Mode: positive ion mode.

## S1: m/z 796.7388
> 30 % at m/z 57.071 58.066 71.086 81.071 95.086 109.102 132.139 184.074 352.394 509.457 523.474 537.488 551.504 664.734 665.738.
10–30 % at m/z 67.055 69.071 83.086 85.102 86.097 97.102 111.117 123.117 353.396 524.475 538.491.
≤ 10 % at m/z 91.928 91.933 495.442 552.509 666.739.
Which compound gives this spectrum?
Formula only (level 4): ion C49H98NO6+; adduct uncertain. It comes off at 16.4 min.
Annotated peaks: 664.734 = C45H94NO+ | 551.504 = C35H67O4+ | 537.488 = C34H65O4+ | 523.474 = C33H63O4+ | 509.457 = C32H61O4+ | 495.442 = C31H59O4+ | 352.394 = C24H50N+ | 132.139 = C7H18NO+ | 123.117 = C9H15+ | 111.117 = C8H15+ | 109.102 = C8H13+ | 97.102 = C7H13+ | 95.086 = C7H11+ | 86.097 = C5H12N+ | 85.102 = C6H13+ | 83.086 = C6H11+ | 81.071 = C6H9+ | 71.086 = C5H11+ | 69.071 = C5H9+ | 67.055 = C5H7+ | 58.066 = C3H8N+ | 57.071 = C4H9+

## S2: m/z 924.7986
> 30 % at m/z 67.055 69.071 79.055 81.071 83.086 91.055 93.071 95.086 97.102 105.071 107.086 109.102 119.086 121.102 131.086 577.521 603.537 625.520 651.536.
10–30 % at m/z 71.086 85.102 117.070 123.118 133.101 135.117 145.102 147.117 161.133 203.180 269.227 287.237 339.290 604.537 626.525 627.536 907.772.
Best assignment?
[M+NH4]+ of TG 56:6, C59H102O6 (rule-based lipid annotation). It comes off at 16.4 min.
Annotated peaks: 651.536 = C43H71O4+ | 627.536 = C41H71O4+ | 625.520 = C41H69O4+ | 604.537 = C38H70NO4+ | 603.537 = C39H71O4+ | 577.521 = C37H69O4+ | 339.290 = C21H39O3+ | 287.237 = C20H31O+ | 269.227 = C20H29+ | 203.180 = C15H23+ | 161.133 = C12H17+ | 147.117 = C11H15+ | 145.102 = C11H13+ | 135.117 = C10H15+ | 133.101 = C10H13+ | 131.086 = C10H11+ | 123.118 = C9H15+ | 121.102 = C9H13+ | 119.086 = C9H11+ | 117.070 = C9H9+ | 109.102 = C8H13+ | 107.086 = C8H11+ | 105.071 = C8H9+ | 97.102 = C7H13+ | 95.086 = C7H11+ | 93.071 = C7H9+ | 91.055 = C7H7+ | 85.102 = C6H13+ | 83.086 = C6H11+ | 81.071 = C6H9+ | 79.055 = C6H7+ | 71.086 = C5H11+ | 69.071 = C5H9+ | 67.055 = C5H7+

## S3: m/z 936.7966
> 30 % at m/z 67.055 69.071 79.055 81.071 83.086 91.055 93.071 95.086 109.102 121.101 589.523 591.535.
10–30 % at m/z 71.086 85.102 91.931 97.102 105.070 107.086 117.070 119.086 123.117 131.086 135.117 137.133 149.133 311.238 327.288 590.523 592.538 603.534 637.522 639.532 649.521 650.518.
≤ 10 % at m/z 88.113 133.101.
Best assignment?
triacylglycerol; TG 57:7; C60H102O6; [M+NH4]+. It comes off at 16.4 min.
Annotated peaks: 650.518 = C42H68NO4+ | 649.521 = C43H69O4+ | 637.522 = C42H69O4+ | 603.534 = C39H71O4+ | 591.535 = C38H71O4+ | 589.523 = C38H69O4+ | 311.238 = C22H31O+ | 149.133 = C11H17+ | 137.133 = C10H17+ | 135.117 = C10H15+ | 133.101 = C10H13+ | 131.086 = C10H11+ | 123.117 = C9H15+ | 121.101 = C9H13+ | 119.086 = C9H11+ | 117.070 = C9H9+ | 109.102 = C8H13+ | 107.086 = C8H11+ | 105.070 = C8H9+ | 97.102 = C7H13+ | 95.086 = C7H11+ | 93.071 = C7H9+ | 91.055 = C7H7+ | 88.113 = C5H14N+ | 85.102 = C6H13+ | 83.086 = C6H11+ | 81.071 = C6H9+ | 79.055 = C6H7+ | 71.086 = C5H11+ | 69.071 = C5H9+ | 67.055 = C5H7+

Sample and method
Sample origin: Homo sapiens
MS platform: Q-Exactive
Preparation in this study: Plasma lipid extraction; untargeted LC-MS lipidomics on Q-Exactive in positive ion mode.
Clinical group: early-stage lung cancer
Method: positive mode LC-MS, Q-Exactive
Material: plasma
Study: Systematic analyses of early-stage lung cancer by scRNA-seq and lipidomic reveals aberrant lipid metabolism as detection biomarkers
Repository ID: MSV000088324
